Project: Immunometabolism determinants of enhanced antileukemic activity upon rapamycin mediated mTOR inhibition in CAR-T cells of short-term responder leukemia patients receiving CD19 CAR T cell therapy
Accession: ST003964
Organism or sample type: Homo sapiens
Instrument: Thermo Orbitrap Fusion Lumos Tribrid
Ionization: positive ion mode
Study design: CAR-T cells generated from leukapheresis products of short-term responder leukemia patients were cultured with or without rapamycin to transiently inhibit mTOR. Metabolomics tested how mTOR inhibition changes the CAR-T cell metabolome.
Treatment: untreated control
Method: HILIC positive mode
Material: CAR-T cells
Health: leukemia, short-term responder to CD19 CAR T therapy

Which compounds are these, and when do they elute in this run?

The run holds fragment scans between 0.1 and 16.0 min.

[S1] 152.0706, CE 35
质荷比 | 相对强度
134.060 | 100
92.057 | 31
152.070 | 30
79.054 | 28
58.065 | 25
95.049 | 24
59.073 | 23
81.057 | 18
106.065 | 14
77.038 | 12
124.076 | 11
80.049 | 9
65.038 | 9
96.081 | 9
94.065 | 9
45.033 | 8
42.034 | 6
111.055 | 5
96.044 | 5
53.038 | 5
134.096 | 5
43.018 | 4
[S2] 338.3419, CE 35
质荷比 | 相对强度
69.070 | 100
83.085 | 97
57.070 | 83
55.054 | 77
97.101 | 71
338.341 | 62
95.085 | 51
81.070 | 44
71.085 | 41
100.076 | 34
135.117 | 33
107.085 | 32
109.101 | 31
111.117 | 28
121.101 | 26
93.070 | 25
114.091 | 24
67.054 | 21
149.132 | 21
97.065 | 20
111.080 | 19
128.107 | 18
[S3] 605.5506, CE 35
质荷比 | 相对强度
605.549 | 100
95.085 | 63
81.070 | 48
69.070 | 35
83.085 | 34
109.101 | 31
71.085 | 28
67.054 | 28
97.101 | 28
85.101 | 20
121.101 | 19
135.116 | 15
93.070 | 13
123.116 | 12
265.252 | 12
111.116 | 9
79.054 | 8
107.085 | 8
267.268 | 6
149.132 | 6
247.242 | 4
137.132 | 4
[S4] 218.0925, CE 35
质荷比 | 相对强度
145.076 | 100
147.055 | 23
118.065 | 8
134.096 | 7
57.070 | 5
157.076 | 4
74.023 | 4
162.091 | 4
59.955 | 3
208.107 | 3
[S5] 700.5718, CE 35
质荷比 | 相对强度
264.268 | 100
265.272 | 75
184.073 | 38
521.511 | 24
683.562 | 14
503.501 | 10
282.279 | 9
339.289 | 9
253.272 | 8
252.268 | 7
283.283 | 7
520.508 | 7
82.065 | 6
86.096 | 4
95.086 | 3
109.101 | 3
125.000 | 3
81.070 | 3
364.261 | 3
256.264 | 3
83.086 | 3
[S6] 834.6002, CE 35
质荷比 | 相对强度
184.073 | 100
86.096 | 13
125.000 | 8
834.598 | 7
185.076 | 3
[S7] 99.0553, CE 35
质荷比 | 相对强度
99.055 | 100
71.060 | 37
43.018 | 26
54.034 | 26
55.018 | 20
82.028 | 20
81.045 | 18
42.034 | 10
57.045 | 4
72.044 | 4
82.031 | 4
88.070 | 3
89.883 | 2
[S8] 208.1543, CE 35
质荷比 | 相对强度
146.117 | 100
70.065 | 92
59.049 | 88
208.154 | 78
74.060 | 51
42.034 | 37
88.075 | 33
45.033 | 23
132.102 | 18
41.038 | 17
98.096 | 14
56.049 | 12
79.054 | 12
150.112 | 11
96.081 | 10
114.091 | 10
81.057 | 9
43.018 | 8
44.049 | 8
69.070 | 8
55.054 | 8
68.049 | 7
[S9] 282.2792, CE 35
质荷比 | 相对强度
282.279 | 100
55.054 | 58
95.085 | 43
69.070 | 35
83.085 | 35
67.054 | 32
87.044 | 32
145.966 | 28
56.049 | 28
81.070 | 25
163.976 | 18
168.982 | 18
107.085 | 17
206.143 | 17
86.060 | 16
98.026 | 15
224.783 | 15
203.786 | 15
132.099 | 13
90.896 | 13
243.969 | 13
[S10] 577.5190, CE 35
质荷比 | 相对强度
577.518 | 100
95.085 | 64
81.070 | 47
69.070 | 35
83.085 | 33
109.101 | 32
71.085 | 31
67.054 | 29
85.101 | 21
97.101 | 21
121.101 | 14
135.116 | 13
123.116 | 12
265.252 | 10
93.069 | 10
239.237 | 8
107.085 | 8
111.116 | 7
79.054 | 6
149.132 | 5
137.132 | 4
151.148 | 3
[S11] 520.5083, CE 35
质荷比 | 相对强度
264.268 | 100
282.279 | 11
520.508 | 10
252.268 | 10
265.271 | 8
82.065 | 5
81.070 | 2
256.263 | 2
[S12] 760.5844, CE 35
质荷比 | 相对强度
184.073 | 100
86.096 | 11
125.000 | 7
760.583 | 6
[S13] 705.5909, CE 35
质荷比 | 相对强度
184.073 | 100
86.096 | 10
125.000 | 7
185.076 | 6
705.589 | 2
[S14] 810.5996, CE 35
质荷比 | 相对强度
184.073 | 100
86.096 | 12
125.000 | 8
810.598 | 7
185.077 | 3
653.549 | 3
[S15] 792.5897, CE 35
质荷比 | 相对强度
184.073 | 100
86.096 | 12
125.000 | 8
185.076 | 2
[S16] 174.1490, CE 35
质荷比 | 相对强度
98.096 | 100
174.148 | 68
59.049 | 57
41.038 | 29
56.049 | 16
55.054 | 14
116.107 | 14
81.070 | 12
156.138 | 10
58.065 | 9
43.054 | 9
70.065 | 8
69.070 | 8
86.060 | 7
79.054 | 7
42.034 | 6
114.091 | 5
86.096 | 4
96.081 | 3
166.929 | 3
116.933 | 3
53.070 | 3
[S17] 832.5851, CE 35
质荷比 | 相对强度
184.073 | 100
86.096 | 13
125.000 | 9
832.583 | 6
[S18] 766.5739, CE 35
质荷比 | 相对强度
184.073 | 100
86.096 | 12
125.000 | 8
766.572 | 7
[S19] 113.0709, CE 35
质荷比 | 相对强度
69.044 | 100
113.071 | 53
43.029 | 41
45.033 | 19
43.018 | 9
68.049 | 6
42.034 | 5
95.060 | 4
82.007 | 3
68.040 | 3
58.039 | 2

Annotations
S1 (152.0706): C8H10NO2+; most likely C8H9NO2 as [M+H]+. No structure assigned. Retention 2.7 min.
S2 (338.3419): C22H44NO+; most likely C22H43NO as [M+H]+. No structure assigned. Retention 3.0 min.
S3 (605.5506): Ion formula C39H73O4+; adduct and structure open. Retention 2.8 min.
S4 (218.0925): C11H12N3O2+; most likely C11H11N3O2 as [M+H]+. No structure assigned. Retention 3.4 min.
S5 (700.5718): hexosylceramide; HexCer 18:1;O2/16:0; C40H77NO8; [M+H]+. Retention 2.2 min.
S6 (834.6002): phosphatidylcholine; PC 40:6; C48H84NO8P; [M+H]+. Sum composition; the individual chains are not resolved. Retention 5.0 min.
S7 (99.0553): C4H7N2O+; most likely C4H6N2O as [M+H]+. No structure assigned. Retention 4.7 min.
Chance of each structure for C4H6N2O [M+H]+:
- 4-amino-1H-pyrrol-3-ol, Nc1c[nH]cc1O (13%)
- NC1=NCCC1=O (in silico) (12%)
- 5-amino-3,4-dihydropyrrol-2-one, NC1=NC(=O)CC1 (4%)
- 5-amino-2,4-dihydropyrrol-3-one, NC1=NCC(=O)C1 (4%)
- other (67%)
S8 (208.1543): Ion formula C9H22NO4+; adduct and structure open. Retention 2.8 min.
S9 (282.2792): Ion formula C18H36NO+; adduct and structure open. Retention 4.6 min.
S10 (577.5190): Ion formula probably C37H69O4+. Retention 3.1 min.
S11 (520.5083): Cer 18:1;O2/16:0, C34H67NO3, [M+H-H2O]+; ceramide by its class-specific fragments. Retention 2.2 min.
S12 (760.5844): C42H83NO8P+; most likely C42H82NO8P as [M+H]+. No structure assigned. Retention 3.7 min.
S13 (705.5909): SM 34:0;O2, C39H81N2O6P, [M+H]+; sphingomyelin by its class-specific fragments. Retention 2.9 min.
S14 (810.5996): C46H85NO8P+; most likely C46H84NO8P as [M+H]+. No structure assigned. Retention 3.3 min.
S15 (792.5897): ether phosphatidylcholine; PC O-38:6; C46H82NO7P; [M+H]+. Only the total of carbons and double bonds is known. Retention 5.0 min.
S16 (174.1490): Ion formula C9H20NO2+; adduct and structure open. Retention 2.5 min.
S17 (832.5851): C48H83NO8P+; most likely C48H82NO8P as [M+H]+. No structure assigned. Class: Glycerophospholipids. Retention 5.0 min.
S18 (766.5739): Lipid: PC O-36:5 (C44H80NO7P, [M+H]+). Retention 4.9 min.
S19 (113.0709): C5H9N2O+; most likely C5H8N2O as [M+H]+. No structure assigned. Retention 4.5 min.
Chance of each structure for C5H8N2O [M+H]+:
- OCCn1ccnc1 (36%)
- 2-pyrazol-1-ylethanol, OCCn1cccn1 (22%)
- N#CC=CNCCO (in silico) (3%)
- other (39%)
